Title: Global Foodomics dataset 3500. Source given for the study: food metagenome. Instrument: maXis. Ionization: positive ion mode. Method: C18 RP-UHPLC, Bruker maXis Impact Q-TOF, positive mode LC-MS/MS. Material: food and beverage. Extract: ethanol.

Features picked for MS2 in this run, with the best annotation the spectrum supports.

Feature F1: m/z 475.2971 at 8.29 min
147.1160 4 C11H15+, 251.0465 67, 252.0495 7, 307.1086 100 C16H20O4P+, 308.1100 12, 363.1716 70 C20H28O4P+, 364.1787 17 C20H29O4P+•, 419.2339 8 C24H36O4P+
What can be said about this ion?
Likely formula C28H43O4P ([M+H]+, ion C28H44O4P+). Estimated probability 0.90.
Candidates for C28H43O4P [M+H]+, with the chance of each: 0.30 bis(2,4-ditert-butylphenyl) hydrogen phosphate, CC(C)(C)c1ccc(OP(=O)(O)Oc2ccc(C(C)(C)C)cc2C(C)(C)C)c(C(C)(C)C)c1; 0.07 bis(2,6-ditert-butylphenyl) hydrogen phosphate, CC(C)(C)c1cccc(C(C)(C)C)c1OP(=O)(O)Oc1c(C(C)(C)C)cccc1C(C)(C)C; 0.04 CC(C)(C)CC(C)(C)c1ccc(OP(=O)(O)Oc2ccc(C(C)(C)CC(C)(C)C)cc2)cc1; 0.03 bis(3,5-ditert-butylphenyl) hydrogen phosphate, CC(C)(C)c1cc(OP(=O)(O)Oc2cc(C(C)(C)C)cc(C(C)(C)C)c2)cc(C(C)(C)C)c1; 0.56 something else

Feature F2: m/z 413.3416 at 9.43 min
147.1118 6, 149.0977 4, 159.1163 9 C12H15+, 175.0906 5, 175.1117 8 C12H15O+, 185.1239 4, 253.1951 8 C19H25+, 269.1893 7 C19H25O+, 395.3266 12 C28H43O+, 396.3382 9 C28H44O+•, 413.3406 100 C28H45O2+ (precursor)
What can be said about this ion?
Likely formula C28H44O2 ([M+H]+, ion C28H45O2+). Likely class: Steroids and steroid derivatives. Estimated probability 0.95.
Candidates for C28H44O2 [M+H]+, with the chance of each: 0.41 1alpha-hydroxyvitamin D2, C=C1C(=CC=C2CCCC3(C)C2CCC3C(C)C=CC(C)C(C)C)CC(O)CC1O; 0.10 5,6-Epoxyergosterol, CC(C)C(C)C=CC(C)C1CCC2C3=CC4OC45CC(O)CCC5(C)C3CCC21C; 0.07 C=C1C(=CC=C2CCC3(C)C(CCC3C(C)C=CC(C)C(C)C)C2)CC(O)CC1O; 0.05 C=C1CC(=CC=C2CCCC3(C)C2CCC3C(C)C=CC(C)C(C)C)C(O)CC1O; 0.37 something else

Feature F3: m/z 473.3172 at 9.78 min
249.0653 26 C13H14O3P+, 305.1302 83 C17H22O3P+, 306.1357 15, 361.1916 100 C21H30O3P+, 362.1954 29, 417.2546 23 C25H38O3P+, 418.2624 5
Identity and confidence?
Likely formula C29H45O3P ([M+H]+, ion C29H46O3P+). Likely class: Benzene and substituted derivatives. Estimated probability 0.94.
Candidates for C29H45O3P [M+H]+, with the chance of each: 0.25 CC(C)(C)c1ccc(OP(C)(=O)Oc2ccc(C(C)(C)C)cc2C(C)(C)C)c(C(C)(C)C)c1; 0.14 bis(2,4-ditert-butylphenyl) methyl phosphite, COP(Oc1ccc(C(C)(C)C)cc1C(C)(C)C)Oc1ccc(C(C)(C)C)cc1C(C)(C)C; 0.11 Cc1cc(C(C)(C)C)c(OP(O)Oc2ccc(C(C)(C)C)cc2C(C)(C)C)c(C(C)(C)C)c1; 0.50 something else

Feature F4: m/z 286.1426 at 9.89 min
115.0521 19, 135.0419 53, 143.0488 29 C10H7O+, 151.1006 6, 159.0441 15, 171.0419 26 C11H7O2+, 173.0604 10, 201.0535 100 C12H9O3+ (*C(=O)C=CC=Cc1ccc2c(c1)OCO2), 202.0593 11, 228.8938 9, 284.2987 8, 286.1430 16 C17H20NO3+ (precursor)
Best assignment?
[M+H]+ of Piperine (C17H19NO3); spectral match. O=C(C=CC=Cc1ccc2c(c1)OCO2)N1CCCCC1

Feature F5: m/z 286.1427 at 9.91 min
112.0747 6 C6H10NO+ (*C(=O)N1CCCCC1), 115.0537 19 C9H7+, 135.0430 38 C8H7O2+, 136.0467 5, 143.0475 27 C10H7O+, 159.0441 5 C10H7O2+, 171.0436 24 C11H7O2+, 173.0579 10 C11H9O2+ (*C=CC=Cc1ccc2c(c1)OCO2), 201.0537 100 C12H9O3+ (*C(=O)C=CC=Cc1ccc2c(c1)OCO2), 202.0575 9
Which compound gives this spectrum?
Putatively Piperine (C17H19NO3, [M+H]+): O=C(C=CC=Cc1ccc2c(c1)OCO2)N1CCCCC1

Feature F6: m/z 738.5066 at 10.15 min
133.0976 4, 184.0725 46 C5H15NO4P+, 185.0749 5, 261.2209 4 C18H29O+, 263.2351 7 C18H31O+, 304.2623 7 C20H34NO+, 306.2782 8 C20H36NO+, 335.2625 5, 597.4868 100 C39H65O4+, 598.4919 48, 599.4976 13, 601.5217 6, 603.5346 7 C39H71O4+
What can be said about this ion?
The ion is C41H73NO8P+. Estimated probability 1.00.

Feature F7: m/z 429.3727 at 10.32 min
137.0959 9 C9H13O+, 149.0927 9, 163.1099 12 C11H15O+, 164.0822 16 C10H12O2+•, 165.0892 100 C10H13O2+, 166.0935 11, 175.1093 6, 177.0897 14 C11H13O2+, 191.1056 10 C12H15O2+, 205.1196 21, 233.1516 5 C15H21O2+, 429.3723 9 C29H49O2+ (precursor)
What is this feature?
The ion is C29H49O2+. Estimated probability 0.98.
Candidates for C29H48O2 [M+H]+, with the chance of each: 0.26 Cc1c(C)c2c(c(C)c1O)CCC(C)(C=CCC(C)CCCC(C)CCCC(C)C)O2; 0.74 something else

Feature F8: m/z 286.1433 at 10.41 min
115.0521 23, 115.9632 5, 135.0431 39 C8H7O2+, 143.0481 24 C10H7O+, 159.0427 7 C10H7O2+, 171.0425 19 C11H7O2+, 173.0563 9, 201.0536 100 C12H9O3+ (*C(=O)C=CC=Cc1ccc2c(c1)OCO2), 202.0564 12, 228.8936 6, 230.8856 5, 286.1453 13 C17H20NO3+ (precursor)
Annotation?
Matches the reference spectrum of Piperine. Formula C17H19NO3, ion [M+H]+, structure O=C(C=CC=Cc1ccc2c(c1)OCO2)N1CCCCC1.

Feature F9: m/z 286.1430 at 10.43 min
112.0738 4, 115.0526 21 C9H7+, 115.9628 6, 135.0430 52 C8H7O2+, 136.0427 4, 138.0903 5, 143.0480 24 C10H7O+, 151.0990 5, 159.0423 7 C10H7O2+, 171.0420 19 C11H7O2+, 173.0592 13 C11H9O2+, 201.0545 100 C12H9O3+, 202.0557 14, 228.8943 7, 230.8877 5, 238.8781 4, 246.9050 8, 286.1435 16 C17H20NO3+ (precursor)
Best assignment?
Tentative: Piperine (C17H19NO3, [M+H]+), c1cc(C=CC=CC(=O)N2CCCCC2)cc2c1OCO2, or a close isomer.

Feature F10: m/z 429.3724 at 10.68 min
137.0583 4 C8H9O2+, 137.0955 7 C9H13O+, 139.0717 4, 149.0952 15 C10H13O+, 151.0749 4 C9H11O2+, 163.1115 15 C11H15O+, 164.0833 11, 165.0897 100 C10H13O2+, 166.0936 12, 167.0686 8, 177.0898 18 C11H13O2+, 191.1071 10, 201.1265 4 C14H17O+, 203.1051 4 C13H15O2+, 205.1226 17, 219.1359 7 C14H19O2+, 233.1524 7 C15H21O2+, 429.3727 14 C29H49O2+ (precursor)
Annotation?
The ion is C29H49O2+. Likely class: Prenol lipids. Estimated probability 0.99.
Candidates, with the chance of each: 0.12 Cc1c(C)c2c(c(C)c1O)C=CC(C)(CCCC(C)CCCC(C)CCCC(C)C)O2 as [M+H]+; 0.09 Tocopherylquinone, CC1=C(C)C(=O)C(CCC(C)(O)CCCC(C)CCCC(C)CCCC(C)C)=C(C)C1=O as [M+H-H2O]+; 0.04 Cc1c(C)c2c(c(C)c1O)CCC(C)(CCCC(C)CCCC(C)CCCC(C)(C)O)O2 as [M+H-H2O]+; 0.03 13-hydroxy-alpha-tocopherol, Cc1c(C)c2c(c(C)c1O)CCC(C)(CCCC(C)CCCC(C)CCCC(C)CO)O2 as [M+H-H2O]+; 0.72 something else
